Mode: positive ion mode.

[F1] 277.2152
277.215	100 (C18H29O2+ (precursor))
235.168	6 (C15H23O2+)
219.175	6
213.923	5
213.163	5
185.131	5
177.125	5
172.097	27
163.148	6 (C12H19+)
159.117	6 (C12H15+)
149.132	32 (C11H17+)
147.117	19 (C11H15+)
145.102	5 (C11H13+)
135.117	70 (C10H15+)
133.101	29 (C10H13+)
131.086	8 (C10H11+)
121.101	74 (C9H13+)
119.086	18 (C9H11+)
117.070	6 (C9H9+)
111.080	5 (C7H11O+)
109.101	5 (C8H13+)
107.085	48 (C8H11+)
105.070	7 (C8H9+)
95.085	38 (C7H11+)
93.070	81 (C7H9+)
91.054	17 (C7H7+)
90.976	6
87.044	9
81.070	39 (C6H9+)
79.054	41 (C6H7+)
74.037	5
69.070	20 (C5H9+)
67.054	31 (C5H7+)
57.070	6 (C4H9+)
57.034	7
55.055	8 (C4H7+)
Annotation: [M+H-H2O]+ of FA 18:3;O, C18H30O3; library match, given at the level the spectrum supports. (fatty acid). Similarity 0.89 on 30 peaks. RT 6.4 min.

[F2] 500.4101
441.373	75 (C30H49O2+)
423.362	100 (C30H47O+)
247.206	39 (C17H27O+)
233.190	35 (C16H25O+)
229.195	33 (C17H25+)
221.191	34 (C15H25O+)
219.174	30 (C15H23O+)
217.195	33 (C16H25+)
215.180	48 (C16H23+)
207.174	27 (C14H23O+)
203.180	77 (C15H23+)
201.163	38 (C15H21+)
195.174	32 (C13H23O+)
191.180	22 (C14H23+)
189.164	48 (C14H21+)
187.148	25 (C14H19+)
177.164	34 (C13H21+)
175.148	36 (C13H19+)
173.132	19 (C13H17+)
163.148	68 (C12H19+)
161.132	46 (C12H17+)
159.117	24 (C12H15+)
149.132	43 (C11H17+)
147.117	34 (C11H15+)
145.101	17 (C11H13+)
139.112	21 (C9H15O+)
135.117	57 (C10H15+)
133.101	36 (C10H13+)
123.117	28 (C9H15+)
121.101	42 (C9H13+)
119.086	27 (C9H11+)
111.081	36 (C7H11O+)
109.101	70 (C8H13+)
107.086	49 (C8H11+)
95.085	93 (C7H11+)
81.070	39 (C6H9+)
Annotation: Best ion formula, uncertain: C32H54NO3+. Estimated probability 0.76. RT 7.1 min.

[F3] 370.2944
370.295	100 (C21H40NO4+ (precursor))
328.284	18 (C19H38NO3+)
296.256	4
279.232	3 (C18H31O2+)
261.184	2
186.148	2 (C10H20NO2+)
181.942	2
177.128	2 (C12H17O+)
161.132	9 (C12H17+)
158.154	8 (C9H20NO+)
154.122	4 (C9H16NO+)
149.133	4 (C11H17+)
147.117	8 (C11H15+)
137.132	2 (C10H17+)
135.117	10 (C10H15+)
133.101	3 (C10H13+)
131.085	3 (C10H11+)
124.087	3
123.117	4 (C9H15+)
123.080	2 (C8H11O+)
121.101	12 (C9H13+)
119.086	2 (C9H11+)
109.101	12 (C8H13+)
107.085	7 (C8H11+)
97.101	3 (C7H13+)
95.085	21 (C7H11+)
93.070	3 (C7H9+)
83.085	4 (C6H11+)
81.070	20 (C6H9+)
79.054	3 (C6H7+)
69.070	4 (C5H9+)
67.054	12 (C5H7+)
60.045	22 (C2H6NO+)
55.055	2 (C4H7+)
Annotation: Best ion formula, uncertain: C21H40NO4+. Estimated probability 0.57. RT 6.2 min.

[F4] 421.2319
421.233	100 (C18H39NaO7P+ (precursor))
404.287	2
403.282	4
372.262	6
371.258	10
353.247	3
326.255	4
325.252	8
322.147	2
321.143	32 (C12H27NaO6P+)
221.055	12 (C6H15NaO5P+)
203.044	7 (C6H13NaO4P+)
147.117	4
146.982	42 (C2H5NaO4P+)
145.101	2
141.089	3 (C6H14NaO2+)
Annotation: Formula C18H39O7P, ion [M+Na]+. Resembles Tri(butoxyethyl)phosphate (CCCCOCCOP(=O)(OCCOCCCC)OCCOCCCC) but not peak for peak; possibly an isomer. (Organic phosphoric acids and derivatives). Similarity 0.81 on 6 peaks. RT 6.5 min.

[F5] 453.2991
453.300	16 (C29H41O4+ (precursor))
435.289	22 (C29H39O3+)
407.294	52 (C28H39O2+)
389.284	23 (C28H37O+)
326.255	9
325.252	100 (C23H33O+)
323.237	20 (C23H31O+)
267.174	11 (C19H23O+)
217.158	15 (C15H21O+)
203.143	21 (C14H19O+)
199.148	19 (C15H19+)
191.143	20 (C13H19O+)
189.127	46 (C13H17O+)
187.148	14 (C14H19+)
185.132	45 (C14H17+)
183.117	22 (C14H15+)
175.148	13 (C13H19+)
175.112	10 (C12H15O+)
173.132	12 (C13H17+)
171.117	10 (C13H15+)
161.132	17 (C12H17+)
161.096	21 (C11H13O+)
159.117	18 (C12H15+)
157.101	9 (C12H13+)
149.096	42 (C10H13O+)
145.101	12 (C11H13+)
135.080	13 (C9H11O+)
133.101	15 (C10H13+)
123.080	78 (C8H11O+)
121.101	11 (C9H13+)
119.085	19 (C9H11+)
111.080	73 (C7H11O+)
107.085	12 (C8H11+)
95.085	14 (C7H11+)
83.049	22 (C5H7O+)
55.055	42 (C4H7+)
Annotation: C29H41O4+; most likely C29H40O4 as [M+H]+. No structure assigned. Estimated probability 0.88. RT 6.1 min.

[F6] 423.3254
423.322	38 (C29H43O2+ (precursor))
377.320	20 (C28H41+)
247.169	22 (C16H23O2+)
233.154	23 (C15H21O2+)
229.194	7 (C17H25+)
227.179	7 (C17H23+)
215.179	13 (C16H23+)
213.164	7 (C16H21+)
203.179	59 (C15H23+)
201.164	79 (C15H21+)
199.148	21 (C15H19+)
189.164	37 (C14H21+)
187.148	66 (C14H19+)
177.164	66 (C13H21+)
175.148	58 (C13H19+)
173.132	94 (C13H17+)
171.116	7 (C13H15+)
163.148	32 (C12H19+)
161.132	35 (C12H17+)
159.117	46 (C12H15+)
149.132	45 (C11H17+)
147.117	41 (C11H15+)
145.101	100 (C11H13+)
139.075	13 (C8H11O2+)
135.117	24 (C10H15+)
133.101	21 (C10H13+)
131.085	43 (C10H11+)
123.117	8 (C9H15+)
121.101	50 (C9H13+)
119.086	42 (C9H11+)
109.101	43 (C8H13+)
107.085	54 (C8H11+)
105.070	29 (C8H9+)
95.085	76 (C7H11+)
93.070	27 (C7H9+)
81.070	32 (C6H9+)
Annotation: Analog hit: 3-Hydroxy-11-ursen-28,13-olide | CC1CCC23CCC4(C)C5(C)CCC6C(C)(C)C(O)CCC6(C)C5C=CC4(OC2=O)C3C1C | [M+H-H2O]+ | delta -14.0157 | -CH2. Ion formula C29H43O2+. The link is tentative. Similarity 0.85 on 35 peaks. RT 6.6 min.

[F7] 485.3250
467.318	22 (C30H43O4+)
449.305	50 (C30H41O3+)
439.321	17
421.310	58 (C29H41O2+)
403.300	15 (C29H39O+)
339.231	14
313.273	22
247.169	24
233.154	38 (C15H21O2+)
221.153	22
219.138	36 (C14H19O2+)
215.143	17 (C15H19O+)
207.138	18 (C13H19O2+)
201.164	49 (C15H21+)
199.148	20 (C15H19+)
189.163	25 (C14H21+)
189.127	14 (C13H17O+)
187.148	100 (C14H19+)
185.132	26 (C14H17+)
175.148	49 (C13H19+)
173.133	52 (C13H17+)
163.149	16 (C12H19+)
161.133	38 (C12H17+)
159.117	45 (C12H15+)
147.117	31 (C11H15+)
145.101	35 (C11H13+)
133.101	29 (C10H13+)
131.086	15 (C10H11+)
121.101	31 (C9H13+)
119.086	27 (C9H11+)
109.101	23 (C8H13+)
107.085	35 (C8H11+)
105.070	22 (C8H9+)
95.085	43 (C7H11+)
81.070	21 (C6H9+)
80.948	14
Annotation: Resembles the [M+H]+ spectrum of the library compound (C=C(C)C1CCC2(C(=O)O)CCC3(C)C(CCC4C5(C)CCC(=O)C(C)(C)C5C(O)CC43C)C12, m/z 471.3469); the precursor differs by +O -H2. That gives C30H44O5 ([M+H]+). Probably CH2 oxidized to a carbonyl; the site is not known. The formula is firmer than the structure. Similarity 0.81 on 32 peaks. RT 6.4 min.

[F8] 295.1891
295.190	14 (C17H27O4+ (precursor))
277.213	4
277.179	36 (C17H25O3+)
249.184	11 (C16H25O2+)
231.175	12 (C16H23O+)
221.190	3
213.163	3
203.180	9 (C15H23+)
175.112	6 (C12H15O+)
163.111	3
161.132	4 (C12H17+)
161.096	5 (C11H13O+)
151.075	3
149.133	3
147.117	7 (C11H15+)
137.060	100 (C8H9O2+)
135.117	6 (C10H15+)
133.101	4 (C10H13+)
121.101	4
111.080	4
111.044	10 (C6H7O2+)
109.065	5 (C7H9O+)
95.086	6 (C7H11+)
93.070	3
89.060	3
81.070	10 (C6H9+)
71.086	4 (C5H11+)
67.055	3
Annotation: C17H27O4+; most likely C17H26O4 as [M+H]+. No structure assigned. Estimated probability 0.83. RT 5.8 min.

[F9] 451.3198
451.324	49 (C30H43O3+ (precursor))
433.312	27
405.316	11
233.152	16
229.158	15 (C16H21O+)
221.153	35
217.159	26 (C15H21O+)
215.143	21 (C15H19O+)
203.142	39 (C14H19O+)
201.163	24 (C15H21+)
199.148	28
197.133	23
189.164	35 (C14H21+)
187.148	37 (C14H19+)
185.133	38 (C14H17+)
175.148	60 (C13H19+)
173.132	56 (C13H17+)
171.117	32 (C13H15+)
161.132	45 (C12H17+)
159.117	67 (C12H15+)
157.101	31
147.117	98 (C11H15+)
145.101	60 (C11H13+)
135.117	25 (C10H15+)
133.101	46 (C10H13+)
131.085	28
123.117	23 (C9H15+)
121.101	54 (C9H13+)
119.086	55 (C9H11+)
111.080	20
109.101	82 (C8H13+)
107.085	65 (C8H11+)
105.070	41 (C8H9+)
95.085	100 (C7H11+)
93.070	41 (C7H9+)
81.070	47 (C6H9+)
Annotation: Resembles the [M+H-H2O]+ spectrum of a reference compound (CC(=CCCC(C)C1CCC2(C)C3=CCC4C(C)(C)C(=O)CCC4(C)C3CCC12C)C(=O)O, m/z 437.3414); the precursor differs by +O -H2. That gives C30H43O3+. Most simply CH2 oxidized to a carbonyl, position undetermined. The link is tentative. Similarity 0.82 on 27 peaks. RT 6.0 min.

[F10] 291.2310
291.231	48 (C19H31O2+ (precursor))
261.899	4
259.205	9 (C18H27O+)
223.804	5
213.163	5
185.132	7
175.148	6 (C13H19+)
175.112	5 (C12H15O+)
163.149	6 (C12H19+)
161.132	18 (C12H17+)
159.116	5 (C12H15+)
149.133	51 (C11H17+)
147.117	10 (C11H15+)
145.102	6 (C11H13+)
135.117	87 (C10H15+)
133.101	20 (C10H13+)
121.101	71 (C9H13+)
119.086	8 (C9H11+)
113.060	7 (C6H9O2+)
111.080	5 (C7H11O+)
109.101	18 (C8H13+)
107.968	5
107.086	62 (C8H11+)
105.070	17 (C8H9+)
95.085	33 (C7H11+)
93.070	100 (C7H9+)
91.054	9 (C7H7+)
88.098	4
83.113	4
83.086	6 (C6H11+)
81.070	40 (C6H9+)
80.948	4
79.054	51 (C6H7+)
69.070	7 (C5H9+)
67.055	28 (C5H7+)
55.055	10 (C4H7+)
Annotation: Ion formula C19H31O2+; adduct and structure open. Class: Fatty Acyls. Estimated probability 1.00. RT 6.8 min.

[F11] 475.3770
445.265	21
439.357	27 (C30H47O2+)
421.345	24 (C30H45O+)
263.200	24 (C17H27O2+)
231.173	9 (C16H23O+)
219.174	12 (C15H23O+)
219.035	12
203.179	39 (C15H23+)
201.164	28 (C15H21+)
191.179	11 (C14H23+)
189.163	28 (C14H21+)
187.148	24 (C14H19+)
177.164	39 (C13H21+)
175.148	28 (C13H19+)
173.132	13 (C13H17+)
163.148	30 (C12H19+)
161.132	29 (C12H17+)
159.117	23 (C12H15+)
149.133	42 (C11H17+)
147.117	20 (C11H15+)
145.100	12 (C11H13+)
137.132	12 (C10H17+)
135.117	69 (C10H15+)
133.101	36 (C10H13+)
123.117	13 (C9H15+)
121.101	46 (C9H13+)
119.085	29 (C9H11+)
111.080	26 (C7H11O+)
109.101	44 (C8H13+)
107.085	48 (C8H11+)
105.070	12 (C8H9+)
104.008	13
95.085	100 (C7H11+)
93.070	12 (C7H9+)
81.070	42 (C6H9+)
69.070	21 (C5H9+)
Annotation: Ion formula C30H51O4+; adduct and structure open. Class: Prenol lipids. Estimated probability 1.00. RT 6.3 min.

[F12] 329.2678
297.241	11 (C18H33O3+)
280.236	10
279.231	83 (C18H31O2+)
261.221	40 (C18H29O+)
243.210	15 (C18H27+)
179.143	11 (C12H19O+)
173.133	11 (C13H17+)
173.117	10 (C9H17O3+)
165.127	9 (C11H17O+)
161.132	23 (C12H17+)
159.117	9 (C12H15+)
149.133	12 (C11H17+)
147.117	18 (C11H15+)
145.101	11 (C11H13+)
137.132	15 (C10H17+)
135.117	26 (C10H15+)
133.101	17 (C10H13+)
131.085	11 (C10H11+)
123.117	38 (C9H15+)
121.101	34 (C9H13+)
119.086	14 (C9H11+)
109.101	71 (C8H13+)
107.085	17 (C8H11+)
105.070	8 (C8H9+)
97.101	18 (C7H13+)
95.085	99 (C7H11+)
93.070	16 (C7H9+)
91.054	8 (C7H7+)
85.065	11 (C5H9O+)
83.086	19 (C6H11+)
81.070	100 (C6H9+)
79.054	11 (C6H7+)
71.049	12 (C4H7O+)
69.070	24 (C5H9+)
67.055	51 (C5H7+)
55.055	9 (C4H7+)
Annotation: C19H37O4+; most likely C19H36O4 as [M+H]+. No structure assigned. Estimated probability 0.87. RT 6.2 min.

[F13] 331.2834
313.271	12
281.247	27 (C18H33O2+)
263.236	65 (C18H31O+)
258.156	29
249.151	25
245.226	52
177.163	10 (C13H21+)
175.148	28
163.148	30 (C12H19+)
161.132	28
151.112	13 (C10H15O+)
149.133	41 (C11H17+)
149.060	71
147.117	28
135.117	44 (C10H15+)
133.101	32
125.096	9 (C8H13O+)
123.117	40 (C9H15+)
121.101	51 (C9H13+)
111.117	54 (C8H15+)
111.080	20 (C7H11O+)
109.101	65 (C8H13+)
107.085	37 (C8H11+)
105.070	9
97.101	84 (C7H13+)
97.065	9 (C6H9O+)
95.085	90 (C7H11+)
93.070	26 (C7H9+)
85.101	10 (C6H13+)
83.086	98 (C6H11+)
81.070	100 (C6H9+)
71.086	28 (C5H11+)
69.070	83 (C5H9+)
67.055	34 (C5H7+)
57.070	50 (C4H9+)
55.055	27 (C4H7+)
Annotation: Level 3: related to the [M+H]+ ion of Methyl 12-hydroxyoctadecanoate, CCCCCCC(O)CCCCCCCCCCC(=O)OC, with +O (+15.9949 Da). Formula C19H38O4, [M+H]+. The link is tentative. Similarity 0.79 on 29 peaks. RT 6.0 min.

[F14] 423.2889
395.186	14
377.284	16 (C27H37O+)
358.236	46
357.231	7
340.224	53
322.213	21
239.148	7
215.179	8 (C16H23+)
205.159	14 (C14H21O+)
203.180	15 (C15H23+)
201.163	9 (C15H21+)
189.164	17 (C14H21+)
187.148	16 (C14H19+)
175.148	16 (C13H19+)
173.133	17 (C13H17+)
161.133	15 (C12H17+)
159.117	28 (C12H15+)
149.133	18 (C11H17+)
147.117	23 (C11H15+)
145.101	8 (C11H13+)
135.117	23 (C10H15+)
133.101	22 (C10H13+)
133.086	14
131.085	7 (C10H11+)
123.117	8 (C9H15+)
123.080	100 (C8H11O+)
121.101	26 (C9H13+)
119.086	24 (C9H11+)
111.080	84 (C7H11O+)
109.101	30 (C8H13+)
107.085	27 (C8H11+)
105.070	16 (C8H9+)
95.085	38 (C7H11+)
93.070	14 (C7H9+)
89.060	26
81.070	19 (C6H9+)
Annotation: Ion formula C28H39O3+; adduct and structure open. Estimated probability 0.96. RT 6.9 min.

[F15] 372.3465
372.346	30 (C22H46NO3+ (precursor))
354.337	8 (C22H44NO2+)
336.324	7
319.300	9 (C22H39O+)
305.208	5
284.266	8
283.263	100 (C18H35O2+)
274.920	4
177.164	7 (C13H21+)
175.148	4 (C13H19+)
163.147	5
161.132	6 (C12H17+)
149.133	5 (C11H17+)
147.118	14 (C11H15+)
135.117	9 (C10H15+)
133.101	6 (C10H13+)
125.132	5 (C9H17+)
123.117	9 (C9H15+)
121.102	9 (C9H13+)
111.117	26 (C8H15+)
109.128	4
109.101	24 (C8H13+)
107.085	9 (C8H11+)
97.101	44 (C7H13+)
95.086	43 (C7H11+)
93.070	5 (C7H9+)
90.977	32
85.101	16 (C6H13+)
83.085	41 (C6H11+)
81.070	32 (C6H9+)
71.086	19 (C5H11+)
69.070	40 (C5H9+)
67.054	19 (C5H7+)
57.070	18 (C4H9+)
55.055	9 (C4H7+)
Annotation: C22H46NO3+; most likely C22H42O3 as [M+NH4]+. No structure assigned. Estimated probability 0.71. RT 6.6 min.
Ranked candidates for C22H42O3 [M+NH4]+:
  6-heptadecyl-4-hydroxyoxan-2-one, CCCCCCCCCCCCCCCCCC1CC(O)CC(=O)O1: 0.10
  something else: 0.90

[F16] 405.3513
405.351	100 (C30H45+ (precursor))
295.241	9 (C22H31+)
267.211	13 (C20H27+)
255.210	12 (C19H27+)
253.195	13 (C19H25+)
241.195	11 (C18H25+)
229.195	9 (C17H25+)
227.179	10 (C17H23+)
215.179	21 (C16H23+)
213.164	11 (C16H21+)
203.180	16 (C15H23+)
201.164	28 (C15H21+)
191.179	9 (C14H23+)
189.163	18 (C14H21+)
187.148	15 (C14H19+)
177.164	13 (C13H21+)
175.148	11 (C13H19+)
173.133	14 (C13H17+)
163.147	14 (C12H19+)
161.132	12 (C12H17+)
159.117	16 (C12H15+)
149.132	11 (C11H17+)
147.117	11 (C11H15+)
145.101	19 (C11H13+)
135.117	16 (C10H15+)
133.101	21 (C10H13+)
123.117	11 (C9H15+)
121.101	19 (C9H13+)
119.086	16 (C9H11+)
109.101	39 (C8H13+)
107.086	18 (C8H11+)
97.101	9 (C7H13+)
95.085	37 (C7H11+)
83.085	8 (C6H11+)
81.070	19 (C6H9+)
69.070	9 (C5H9+)
Annotation: Ion formula C30H45+; adduct and structure open. Estimated probability 0.98. RT 7.1 min.
Ranked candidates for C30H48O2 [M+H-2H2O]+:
  Ganodermadiol, CC(=CCCC(C)C1CCC2(C)C3=CCC4C(C)(CCC(O)C4(C)C)C3=CCC12C)CO: 0.11
  something else: 0.89

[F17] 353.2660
353.265	100 (C19H38NaO4+ (precursor))
335.280	1
248.901	1
165.091	1
163.017	1
107.085	1 (C8H11+)
103.075	2 (C5H11O2+)
85.101	1 (C6H13+)
69.070	1 (C5H9+)
59.049	1 (C3H7O+)
55.928	1
Annotation: C19H38NaO4+; most likely C19H38O4 as [M+Na]+. No structure assigned. Class: Fatty Acyls. Another ion of the same compound would help confirm this. Estimated probability 0.92. RT 6.0 min.

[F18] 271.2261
271.224	38 (C16H31O3+ (precursor))
254.247	7
248.901	10
235.205	27 (C16H27O+)
225.220	8
217.195	40 (C16H25+)
192.910	23
161.132	11
151.148	10 (C11H19+)
149.132	7 (C11H17+)
147.117	10 (C11H15+)
137.132	12 (C10H17+)
135.117	7 (C10H15+)
133.101	24 (C10H13+)
123.117	21 (C9H15+)
121.101	11 (C9H13+)
119.086	10 (C9H11+)
113.096	100 (C7H13O+)
111.117	23
109.101	34 (C8H13+)
107.085	23 (C8H11+)
105.070	9
97.101	43 (C7H13+)
95.085	74 (C7H11+)
93.070	6 (C7H9+)
85.101	91 (C6H13+)
85.065	7 (C5H9O+)
84.960	11
83.086	38 (C6H11+)
81.070	35 (C6H9+)
79.054	8 (C6H7+)
71.086	9 (C5H11+)
69.070	54 (C5H9+)
67.054	11 (C5H7+)
57.070	30 (C4H9+)
55.055	9 (C4H7+)
Annotation: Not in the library, but it fragments like FA 18:1;O2 offset by -44.0262 = -C2H4O. So [M+H]+ of C16H30O3. The link is tentative. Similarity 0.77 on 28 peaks. RT 6.4 min.

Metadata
Organism: Mus musculus
Instrument: Q Exactive
Preparation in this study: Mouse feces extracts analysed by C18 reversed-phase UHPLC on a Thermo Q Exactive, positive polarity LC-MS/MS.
Medium: normal chow diet
Material: feces
Genotype: wild type
Data set: SEED - Fpr1
Repository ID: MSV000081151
